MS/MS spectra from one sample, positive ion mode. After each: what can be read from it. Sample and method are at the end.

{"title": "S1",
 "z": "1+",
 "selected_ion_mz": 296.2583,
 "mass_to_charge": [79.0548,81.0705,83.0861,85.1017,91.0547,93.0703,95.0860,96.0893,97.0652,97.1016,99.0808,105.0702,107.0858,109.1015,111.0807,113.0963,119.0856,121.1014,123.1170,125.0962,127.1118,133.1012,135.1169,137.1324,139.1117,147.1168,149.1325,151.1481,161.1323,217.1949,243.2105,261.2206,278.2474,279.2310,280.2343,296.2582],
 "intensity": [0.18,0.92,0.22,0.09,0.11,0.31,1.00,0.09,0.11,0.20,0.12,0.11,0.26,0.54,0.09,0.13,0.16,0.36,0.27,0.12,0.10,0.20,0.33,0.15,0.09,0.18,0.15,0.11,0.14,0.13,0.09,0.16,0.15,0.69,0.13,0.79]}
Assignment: Composition C18H34NO2+; not identified further. Confidence 1.00. Eluted at 4.5 min.
Annotated peaks: m/z 79.0548 C6H7+; m/z 81.0705 C6H9+; m/z 83.0861 C6H11+; m/z 85.1017 C6H13+; m/z 91.0547 C7H7+; m/z 93.0703 C7H9+; m/z 95.0860 C7H11+; m/z 97.0652 C6H9O+; m/z 97.1016 C7H13+; m/z 99.0808 C6H11O+; m/z 105.0702 C8H9+; m/z 107.0858 C8H11+; m/z 109.1015 C8H13+; m/z 111.0807 C7H11O+; m/z 113.0963 C7H13O+; m/z 119.0856 C9H11+; m/z 121.1014 C9H13+; m/z 123.1170 C9H15+; m/z 125.0962 C8H13O+; m/z 127.1118 C8H15O+; m/z 135.1169 C10H15+; m/z 137.1324 C10H17+; m/z 139.1117 C9H15O+; m/z 147.1168 C11H15+; m/z 149.1325 C11H17+; m/z 151.1481 C11H19+; m/z 161.1323 C12H17+; m/z 217.1949 C16H25+ loss of C2H9NO2; m/z 243.2105 C18H27+ loss of 2 H2O + NH3; m/z 278.2474 C18H32NO+ loss of H2O; m/z 296.2582 C18H34NO2+ precursor

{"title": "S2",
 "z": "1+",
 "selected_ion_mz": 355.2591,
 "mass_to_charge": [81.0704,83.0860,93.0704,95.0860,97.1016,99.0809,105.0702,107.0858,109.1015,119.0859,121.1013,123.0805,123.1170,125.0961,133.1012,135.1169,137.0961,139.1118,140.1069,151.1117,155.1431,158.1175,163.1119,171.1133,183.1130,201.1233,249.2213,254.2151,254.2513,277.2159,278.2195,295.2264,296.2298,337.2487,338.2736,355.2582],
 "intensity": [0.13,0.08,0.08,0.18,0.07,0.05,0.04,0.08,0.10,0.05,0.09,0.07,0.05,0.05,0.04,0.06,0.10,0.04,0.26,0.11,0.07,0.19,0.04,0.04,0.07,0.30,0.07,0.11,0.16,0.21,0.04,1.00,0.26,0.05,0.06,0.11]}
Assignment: Best formula C19H34N2O4 as [M+H]+; not identified further. Eluted at 4.5 min.
Annotated peaks: m/z 81.0704 C6H9+; m/z 83.0860 C6H11+; m/z 93.0704 C7H9+; m/z 95.0860 C7H11+; m/z 97.1016 C7H13+; m/z 99.0809 C6H11O+; m/z 107.0858 C8H11+; m/z 109.1015 C8H13+; m/z 119.0859 C9H11+; m/z 121.1013 C9H13+; m/z 123.0805 C8H11O+; m/z 123.1170 C9H15+; m/z 125.0961 C8H13O+; m/z 135.1169 C10H15+; m/z 137.0961 C9H13O+; m/z 139.1118 C9H15O+; m/z 140.1069 C8H14NO+; m/z 151.1117 C10H15O+; m/z 155.1431 C10H19O+; m/z 158.1175 C8H16NO2+; m/z 183.1130 C9H15N2O2+; m/z 201.1233 C9H17N2O3+; m/z 249.2213 C17H29O+; m/z 277.2159 C18H29O2+ loss of CH6N2O2; m/z 295.2264 C18H31O3+ loss of CH4N2O; m/z 337.2487 C19H33N2O3+ loss of H2O; m/z 355.2582 C19H35N2O4+ precursor

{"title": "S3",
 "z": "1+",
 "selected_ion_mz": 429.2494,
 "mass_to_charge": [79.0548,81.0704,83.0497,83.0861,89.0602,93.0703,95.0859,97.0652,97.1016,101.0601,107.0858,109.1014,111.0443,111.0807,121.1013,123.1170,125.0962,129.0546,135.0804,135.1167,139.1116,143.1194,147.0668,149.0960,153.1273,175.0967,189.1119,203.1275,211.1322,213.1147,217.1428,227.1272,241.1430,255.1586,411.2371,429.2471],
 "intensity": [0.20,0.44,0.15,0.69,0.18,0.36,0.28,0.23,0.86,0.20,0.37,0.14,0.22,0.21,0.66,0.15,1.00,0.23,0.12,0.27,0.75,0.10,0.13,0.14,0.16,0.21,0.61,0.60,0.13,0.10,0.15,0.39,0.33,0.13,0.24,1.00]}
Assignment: Composition C22H37O8+; not identified further. Confidence 0.98. Eluted at 4.3 min.
Annotated peaks: m/z 79.0548 C6H7+; m/z 81.0704 C6H9+; m/z 83.0497 C5H7O+; m/z 83.0861 C6H11+; m/z 89.0602 C4H9O2+; m/z 93.0703 C7H9+; m/z 95.0859 C7H11+; m/z 97.0652 C6H9O+; m/z 97.1016 C7H13+; m/z 101.0601 C5H9O2+; m/z 107.0858 C8H11+; m/z 109.1014 C8H13+; m/z 111.0443 C6H7O2+; m/z 111.0807 C7H11O+; m/z 121.1013 C9H13+; m/z 123.1170 C9H15+; m/z 125.0962 C8H13O+; m/z 129.0546 C6H9O3+; m/z 135.0804 C9H11O+; m/z 135.1167 C10H15+; m/z 139.1116 C9H15O+; m/z 149.0960 C10H13O+; m/z 153.1273 C10H17O+; m/z 175.0967 C8H15O4+; m/z 189.1119 C9H17O4+; m/z 203.1275 C10H19O4+; m/z 241.1430 C13H21O4+; m/z 255.1586 C14H23O4+; m/z 411.2371 C22H35O7+ loss of H2O; m/z 429.2471 C22H37O8+ precursor

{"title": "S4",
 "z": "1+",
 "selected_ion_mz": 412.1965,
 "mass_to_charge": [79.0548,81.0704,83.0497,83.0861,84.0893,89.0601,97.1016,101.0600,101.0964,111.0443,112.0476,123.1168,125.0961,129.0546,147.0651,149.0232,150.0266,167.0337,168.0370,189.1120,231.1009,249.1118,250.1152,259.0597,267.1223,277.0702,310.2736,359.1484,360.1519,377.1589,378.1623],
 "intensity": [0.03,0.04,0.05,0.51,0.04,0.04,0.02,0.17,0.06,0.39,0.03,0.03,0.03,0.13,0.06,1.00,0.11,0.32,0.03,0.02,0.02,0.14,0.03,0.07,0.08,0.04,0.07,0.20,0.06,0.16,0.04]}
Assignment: Likely formula C20H26O8 ([M+NH4]+, ion C20H30NO8+). Confidence 0.93. Eluted at 4.4 min.
Annotated peaks: m/z 83.0497 C5H7O+; m/z 83.0861 C6H11+; m/z 101.0600 C5H9O2+; m/z 101.0964 C6H13O+; m/z 111.0443 C6H7O2+; m/z 129.0546 C6H9O3+; m/z 147.0651 C6H11O4+; m/z 149.0232 C8H5O3+; m/z 167.0337 C8H7O4+; m/z 249.1118 C14H17O4+; m/z 267.1223 C14H19O5+; m/z 359.1484 C20H23O6+ loss of 2 H2O + NH3; m/z 377.1589 C20H25O7+ loss of H2O + NH3

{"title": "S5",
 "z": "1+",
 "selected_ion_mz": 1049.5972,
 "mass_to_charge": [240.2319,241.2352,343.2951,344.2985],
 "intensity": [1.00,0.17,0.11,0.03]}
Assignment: No annotation. Eluted at 4.3 min.

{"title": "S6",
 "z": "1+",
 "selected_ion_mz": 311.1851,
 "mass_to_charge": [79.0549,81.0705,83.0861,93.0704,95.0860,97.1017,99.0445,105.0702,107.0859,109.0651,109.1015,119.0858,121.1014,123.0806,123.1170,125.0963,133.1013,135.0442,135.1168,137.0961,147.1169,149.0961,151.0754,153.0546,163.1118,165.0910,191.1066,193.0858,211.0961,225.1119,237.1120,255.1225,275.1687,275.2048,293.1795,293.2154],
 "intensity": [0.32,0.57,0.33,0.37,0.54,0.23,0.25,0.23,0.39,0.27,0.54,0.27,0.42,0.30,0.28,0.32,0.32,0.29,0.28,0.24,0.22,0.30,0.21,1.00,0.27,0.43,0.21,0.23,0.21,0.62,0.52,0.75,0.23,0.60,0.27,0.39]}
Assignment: Composition C17H27O5+; not identified further. Confidence 0.98. Eluted at 4.4 min.
Annotated peaks: m/z 79.0549 C6H7+; m/z 81.0705 C6H9+; m/z 83.0861 C6H11+; m/z 93.0704 C7H9+; m/z 95.0860 C7H11+; m/z 97.1017 C7H13+; m/z 99.0445 C5H7O2+; m/z 105.0702 C8H9+; m/z 107.0859 C8H11+; m/z 109.0651 C7H9O+; m/z 109.1015 C8H13+; m/z 119.0858 C9H11+; m/z 121.1014 C9H13+; m/z 123.0806 C8H11O+; m/z 123.1170 C9H15+; m/z 125.0963 C8H13O+; m/z 135.0442 C8H7O2+; m/z 135.1168 C10H15+; m/z 137.0961 C9H13O+; m/z 147.1169 C11H15+; m/z 149.0961 C10H13O+; m/z 151.0754 C9H11O2+; m/z 153.0546 C8H9O3+; m/z 163.1118 C11H15O+; m/z 165.0910 C10H13O2+; m/z 191.1066 C12H15O2+; m/z 193.0858 C11H13O3+; m/z 211.0961 C11H15O4+; m/z 225.1119 C12H17O4+ loss of C5H10O; m/z 237.1120 C13H17O4+ loss of C4H10O; m/z 255.1225 C13H19O5+ loss of C4H8

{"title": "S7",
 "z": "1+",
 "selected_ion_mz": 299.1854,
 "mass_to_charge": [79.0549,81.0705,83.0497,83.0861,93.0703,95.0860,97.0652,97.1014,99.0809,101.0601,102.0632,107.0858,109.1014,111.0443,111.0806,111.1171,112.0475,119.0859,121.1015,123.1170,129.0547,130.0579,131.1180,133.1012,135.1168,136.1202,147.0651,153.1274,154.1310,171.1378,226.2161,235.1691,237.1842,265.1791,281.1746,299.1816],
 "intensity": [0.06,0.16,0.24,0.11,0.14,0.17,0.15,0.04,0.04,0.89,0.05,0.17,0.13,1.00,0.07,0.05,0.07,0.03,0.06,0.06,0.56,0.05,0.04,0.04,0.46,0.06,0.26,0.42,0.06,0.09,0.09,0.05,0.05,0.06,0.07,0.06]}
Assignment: Composition C16H27O5+; not identified further. Confidence 1.00. Eluted at 4.3 min.
Annotated peaks: m/z 79.0549 C6H7+; m/z 81.0705 C6H9+; m/z 83.0497 C5H7O+; m/z 83.0861 C6H11+; m/z 93.0703 C7H9+; m/z 95.0860 C7H11+; m/z 97.0652 C6H9O+; m/z 99.0809 C6H11O+; m/z 101.0601 C5H9O2+; m/z 107.0858 C8H11+; m/z 109.1014 C8H13+; m/z 111.0443 C6H7O2+; m/z 111.0806 C7H11O+; m/z 111.1171 C8H15+; m/z 121.1015 C9H13+; m/z 123.1170 C9H15+; m/z 129.0547 C6H9O3+; m/z 135.1168 C10H15+; m/z 147.0651 C6H11O4+; m/z 153.1274 C10H17O+; m/z 171.1378 C10H19O2+; m/z 235.1691 C15H23O2+ loss of CH2O2 + H2O; m/z 281.1746 C16H25O4+ loss of H2O

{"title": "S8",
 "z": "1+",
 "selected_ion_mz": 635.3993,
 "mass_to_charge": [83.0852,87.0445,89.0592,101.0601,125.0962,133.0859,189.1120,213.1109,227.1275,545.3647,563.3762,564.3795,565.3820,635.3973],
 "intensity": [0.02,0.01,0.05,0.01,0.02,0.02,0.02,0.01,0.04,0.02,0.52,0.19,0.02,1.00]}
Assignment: Unknown. Eluted at 4.6 min.

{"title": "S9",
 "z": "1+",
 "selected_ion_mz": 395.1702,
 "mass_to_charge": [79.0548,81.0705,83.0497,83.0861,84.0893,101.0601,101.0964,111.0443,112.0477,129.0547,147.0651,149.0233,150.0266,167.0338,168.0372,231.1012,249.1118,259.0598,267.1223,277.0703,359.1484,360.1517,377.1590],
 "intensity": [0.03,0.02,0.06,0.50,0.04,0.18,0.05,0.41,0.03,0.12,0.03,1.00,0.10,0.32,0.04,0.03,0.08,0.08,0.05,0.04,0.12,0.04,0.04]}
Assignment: Composition C20H27O8+; not identified further. Confidence 0.99. Eluted at 4.4 min.
Annotated peaks: m/z 83.0497 C5H7O+; m/z 83.0861 C6H11+; m/z 101.0601 C5H9O2+; m/z 101.0964 C6H13O+; m/z 111.0443 C6H7O2+; m/z 129.0547 C6H9O3+; m/z 149.0233 C8H5O3+; m/z 167.0338 C8H7O4+; m/z 249.1118 C14H17O4+; m/z 267.1223 C14H19O5+; m/z 359.1484 C20H23O6+ loss of 2 H2O

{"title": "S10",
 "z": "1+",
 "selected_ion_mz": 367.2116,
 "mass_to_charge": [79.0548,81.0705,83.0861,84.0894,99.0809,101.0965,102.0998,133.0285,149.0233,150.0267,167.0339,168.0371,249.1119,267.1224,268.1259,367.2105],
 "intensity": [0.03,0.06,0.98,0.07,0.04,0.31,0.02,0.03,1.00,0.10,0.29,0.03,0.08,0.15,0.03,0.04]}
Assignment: Likely formula C20H30O6 ([M+H]+, ion C20H31O6+). Confidence 0.93. Eluted at 4.5 min.
Annotated peaks: m/z 81.0705 C6H9+; m/z 83.0861 C6H11+; m/z 101.0965 C6H13O+; m/z 149.0233 C8H5O3+; m/z 167.0339 C8H7O4+; m/z 249.1119 C14H17O4+; m/z 267.1224 C14H19O5+; m/z 367.2105 C20H31O6+ precursor
Candidates for C20H30O6 [M+H]+, with the chance of each: bis(6-hydroxyhexyl) benzene-1,3-dicarboxylate, O=C(OCCCCCCO)c1cccc(C(=O)OCCCCCCO)c1: 0.14; bis(6-hydroxyhexyl) benzene-1,4-dicarboxylate, O=C(OCCCCCCO)c1ccc(C(=O)OCCCCCCO)cc1: 0.07; other: 0.79

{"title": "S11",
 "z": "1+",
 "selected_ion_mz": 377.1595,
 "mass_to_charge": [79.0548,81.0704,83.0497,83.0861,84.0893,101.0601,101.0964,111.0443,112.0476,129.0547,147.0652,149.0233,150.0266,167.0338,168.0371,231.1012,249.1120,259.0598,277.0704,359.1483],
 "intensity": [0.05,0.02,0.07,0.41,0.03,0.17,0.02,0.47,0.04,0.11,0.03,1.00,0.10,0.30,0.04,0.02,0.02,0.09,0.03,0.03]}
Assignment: Composition C20H25O7+; not identified further. This ion alone may not settle the call. Confidence 0.97. Eluted at 4.4 min.
Annotated peaks: m/z 79.0548 C6H7+; m/z 83.0497 C5H7O+; m/z 83.0861 C6H11+; m/z 101.0601 C5H9O2+; m/z 111.0443 C6H7O2+; m/z 129.0547 C6H9O3+; m/z 149.0233 C8H5O3+; m/z 167.0338 C8H7O4+; m/z 259.0598 C14H11O5+

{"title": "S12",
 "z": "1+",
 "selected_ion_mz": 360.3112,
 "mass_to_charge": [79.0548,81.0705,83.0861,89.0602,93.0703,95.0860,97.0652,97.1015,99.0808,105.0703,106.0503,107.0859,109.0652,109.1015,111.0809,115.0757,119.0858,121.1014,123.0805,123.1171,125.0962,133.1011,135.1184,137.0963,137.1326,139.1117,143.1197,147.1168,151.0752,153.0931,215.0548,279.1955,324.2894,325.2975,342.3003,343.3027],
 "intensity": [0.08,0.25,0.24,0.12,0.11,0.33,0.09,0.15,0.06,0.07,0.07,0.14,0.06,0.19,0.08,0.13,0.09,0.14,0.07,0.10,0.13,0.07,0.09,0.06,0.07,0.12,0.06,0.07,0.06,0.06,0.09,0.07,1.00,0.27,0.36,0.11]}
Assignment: Ion formula probably C20H42NO4+. Confidence 0.82. Eluted at 4.6 min.
Annotated peaks: m/z 79.0548 C6H7+; m/z 81.0705 C6H9+; m/z 83.0861 C6H11+; m/z 93.0703 C7H9+; m/z 95.0860 C7H11+; m/z 97.0652 C6H9O+; m/z 97.1015 C7H13+; m/z 99.0808 C6H11O+; m/z 105.0703 C8H9+; m/z 107.0859 C8H11+; m/z 109.0652 C7H9O+; m/z 109.1015 C8H13+; m/z 111.0809 C7H11O+; m/z 115.0757 C6H11O2+; m/z 119.0858 C9H11+; m/z 121.1014 C9H13+; m/z 123.0805 C8H11O+; m/z 123.1171 C9H15+; m/z 125.0962 C8H13O+; m/z 137.0963 C9H13O+; m/z 137.1326 C10H17+; m/z 139.1117 C9H15O+; m/z 147.1168 C11H15+; m/z 151.0752 C9H11O2+; m/z 324.2894 C20H38NO2+ loss of 2 H2O; m/z 342.3003 C20H40NO3+ loss of H2O

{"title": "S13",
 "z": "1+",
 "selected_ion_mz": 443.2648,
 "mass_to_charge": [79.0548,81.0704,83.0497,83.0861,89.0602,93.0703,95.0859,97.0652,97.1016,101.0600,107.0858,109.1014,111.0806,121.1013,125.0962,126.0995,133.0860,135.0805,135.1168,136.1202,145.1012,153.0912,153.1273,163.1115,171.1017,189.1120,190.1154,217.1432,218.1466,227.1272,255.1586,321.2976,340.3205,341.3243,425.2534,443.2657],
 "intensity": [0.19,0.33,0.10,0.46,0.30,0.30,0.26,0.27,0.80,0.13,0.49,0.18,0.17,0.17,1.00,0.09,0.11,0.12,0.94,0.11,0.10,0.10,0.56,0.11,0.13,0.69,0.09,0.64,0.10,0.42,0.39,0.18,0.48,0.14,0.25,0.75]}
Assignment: Composition C23H39O8+; not identified further. Confidence 0.93. Eluted at 4.5 min.
Annotated peaks: m/z 79.0548 C6H7+; m/z 81.0704 C6H9+; m/z 83.0497 C5H7O+; m/z 83.0861 C6H11+; m/z 89.0602 C4H9O2+; m/z 93.0703 C7H9+; m/z 95.0859 C7H11+; m/z 97.0652 C6H9O+; m/z 97.1016 C7H13+; m/z 101.0600 C5H9O2+; m/z 107.0858 C8H11+; m/z 109.1014 C8H13+; m/z 111.0806 C7H11O+; m/z 121.1013 C9H13+; m/z 125.0962 C8H13O+; m/z 135.0805 C9H11O+; m/z 135.1168 C10H15+; m/z 145.1012 C11H13+; m/z 153.0912 C9H13O2+; m/z 153.1273 C10H17O+; m/z 163.1115 C11H15O+; m/z 171.1017 C9H15O3+; m/z 189.1120 C9H17O4+; m/z 217.1432 C11H21O4+; m/z 255.1586 C14H23O4+; m/z 425.2534 C23H37O7+ loss of H2O; m/z 443.2657 C23H39O8+ precursor

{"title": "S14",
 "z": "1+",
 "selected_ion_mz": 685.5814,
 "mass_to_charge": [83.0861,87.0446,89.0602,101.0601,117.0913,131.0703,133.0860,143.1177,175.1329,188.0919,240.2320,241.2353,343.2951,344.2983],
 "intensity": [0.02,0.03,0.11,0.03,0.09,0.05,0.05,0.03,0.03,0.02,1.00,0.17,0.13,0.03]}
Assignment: Composition C38H77N4O6+; not identified further. Confidence 0.97. Eluted at 4.3 min.
Annotated peaks: m/z 117.0913 C6H13O2+; m/z 240.2320 C15H30NO+; m/z 343.2951 C19H39N2O3+
Candidates for C19H38N2O3 [2M+H]+, with the chance of each: Lauramidopropyl betaine, CCCCCCCCCCCC(=O)NCCC[N+](C)(C)CC(=O)[O-]: 0.30; other: 0.70

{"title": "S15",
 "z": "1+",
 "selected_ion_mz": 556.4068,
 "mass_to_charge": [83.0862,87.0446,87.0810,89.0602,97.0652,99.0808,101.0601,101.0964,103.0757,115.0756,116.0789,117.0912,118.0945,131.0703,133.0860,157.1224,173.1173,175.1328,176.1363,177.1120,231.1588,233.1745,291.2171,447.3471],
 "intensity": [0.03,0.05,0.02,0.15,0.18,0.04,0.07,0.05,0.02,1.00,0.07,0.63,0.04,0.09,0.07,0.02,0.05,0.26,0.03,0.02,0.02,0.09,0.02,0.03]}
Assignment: Likely formula C27H54O10 ([M+NH4]+, ion C27H58NO10+). Confidence 0.95. Eluted at 4.4 min.
Annotated peaks: m/z 87.0446 C4H7O2+; m/z 89.0602 C4H9O2+; m/z 97.0652 C6H9O+; m/z 99.0808 C6H11O+; m/z 101.0601 C5H9O2+; m/z 101.0964 C6H13O+; m/z 115.0756 C6H11O2+; m/z 117.0912 C6H13O2+; m/z 173.1173 C9H17O3+; m/z 175.1328 C9H19O3+; m/z 233.1745 C12H25O4+

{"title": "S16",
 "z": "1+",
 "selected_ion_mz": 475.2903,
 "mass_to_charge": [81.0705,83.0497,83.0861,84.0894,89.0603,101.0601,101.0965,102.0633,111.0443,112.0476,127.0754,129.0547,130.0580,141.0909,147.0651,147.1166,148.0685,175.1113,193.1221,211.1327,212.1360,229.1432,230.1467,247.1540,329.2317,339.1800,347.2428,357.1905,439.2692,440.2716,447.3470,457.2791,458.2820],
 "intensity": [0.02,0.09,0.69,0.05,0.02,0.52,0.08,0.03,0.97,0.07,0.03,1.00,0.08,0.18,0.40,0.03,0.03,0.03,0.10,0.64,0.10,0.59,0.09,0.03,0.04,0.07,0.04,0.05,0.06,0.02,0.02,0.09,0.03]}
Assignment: Likely formula C24H42O9 ([M+H]+, ion C24H43O9+). Confidence 0.94. Eluted at 4.7 min.
Annotated peaks: m/z 83.0497 C5H7O+; m/z 83.0861 C6H11+; m/z 101.0601 C5H9O2+; m/z 101.0965 C6H13O+; m/z 111.0443 C6H7O2+; m/z 129.0547 C6H9O3+; m/z 141.0909 C8H13O2+; m/z 147.0651 C6H11O4+; m/z 193.1221 C12H17O2+; m/z 211.1327 C12H19O3+; m/z 229.1432 C12H21O4+; m/z 329.2317 C18H33O5+; m/z 357.1905 C18H29O7+; m/z 439.2692 C24H39O7+ loss of 2 H2O; m/z 457.2791 C24H41O8+ loss of H2O
Candidates for C24H42O9 [M+H]+, with the chance of each: O=C(O)CCCCC(=O)OCCCCCCOC(=O)CCCCC(=O)OCCCCCCO (in silico): 0.12; other: 0.88

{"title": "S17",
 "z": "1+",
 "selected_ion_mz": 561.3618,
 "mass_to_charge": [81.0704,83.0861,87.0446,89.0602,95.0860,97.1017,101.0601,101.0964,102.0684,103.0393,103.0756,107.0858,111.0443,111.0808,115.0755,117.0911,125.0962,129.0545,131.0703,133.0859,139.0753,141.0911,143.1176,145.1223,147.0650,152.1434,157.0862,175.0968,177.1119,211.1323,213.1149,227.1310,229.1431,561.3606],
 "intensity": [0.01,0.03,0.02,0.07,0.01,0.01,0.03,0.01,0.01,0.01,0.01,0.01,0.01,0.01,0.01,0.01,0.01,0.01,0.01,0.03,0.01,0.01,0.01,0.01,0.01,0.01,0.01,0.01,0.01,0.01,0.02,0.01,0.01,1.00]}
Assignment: Likely formula C27H54O10 ([M+Na]+, ion C27H54NaO10+). This ion alone may not settle the call. Confidence 0.90. Eluted at 4.4 min.
Annotated peaks: m/z 81.0704 C6H9+; m/z 83.0861 C6H11+; m/z 87.0446 C4H7O2+; m/z 89.0602 C4H9O2+; m/z 95.0860 C7H11+; m/z 97.1017 C7H13+; m/z 101.0601 C5H9O2+; m/z 101.0964 C6H13O+; m/z 103.0393 C4H7O3+; m/z 103.0756 C5H11O2+; m/z 107.0858 C8H11+; m/z 111.0443 C6H7O2+; m/z 111.0808 C7H11O+; m/z 115.0755 C6H11O2+; m/z 117.0911 C6H13O2+; m/z 125.0962 C8H13O+; m/z 129.0545 C6H9O3+; m/z 139.0753 C8H11O2+; m/z 141.0911 C8H13O2+; m/z 145.1223 C8H17O2+; m/z 147.0650 C6H11O4+; m/z 157.0862 C8H13O3+; m/z 175.0968 C8H15O4+; m/z 229.1431 C12H21O4+; m/z 561.3606 C27H54NaO10+ precursor

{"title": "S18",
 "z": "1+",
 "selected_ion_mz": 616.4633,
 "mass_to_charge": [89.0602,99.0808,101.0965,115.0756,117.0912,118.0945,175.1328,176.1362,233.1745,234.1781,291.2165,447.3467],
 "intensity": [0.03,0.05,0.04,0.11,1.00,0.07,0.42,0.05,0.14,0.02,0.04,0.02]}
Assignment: [M+NH4]+ of C30H62O11: PPG (10), CC(O)COC(C)COC(C)COC(C)COC(C)COC(C)COC(C)COC(C)COC(C)COC(C)CO, or an isomer much like it. Class: Organooxygen compounds. Confidence 0.94. Eluted at 4.5 min.
Annotated peaks: m/z 99.0808 C6H11O+; m/z 101.0965 C6H13O+; m/z 115.0756 C6H11O2+; m/z 117.0912 C6H13O2+; m/z 175.1328 C9H19O3+; m/z 233.1745 C12H25O4+
Candidates for C30H62O11 [M+NH4]+, with the chance of each: PPG (10), CC(O)COC(C)COC(C)COC(C)COC(C)COC(C)COC(C)COC(C)COC(C)COC(C)CO: 0.48; CC(O)COC(C)COC(C)COC(C)COC(C)COCC(C)OCC(C)OCC(C)OCC(C)OCC(C)O: 0.10; other: 0.42

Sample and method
Listed for the study as a whole: Homo sapiens, environmental samples
Instrument: Orbitrap (Q-Exactive)
Preparation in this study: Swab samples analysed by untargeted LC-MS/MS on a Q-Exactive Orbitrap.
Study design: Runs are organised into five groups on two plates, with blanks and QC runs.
Material: swab
MassIVE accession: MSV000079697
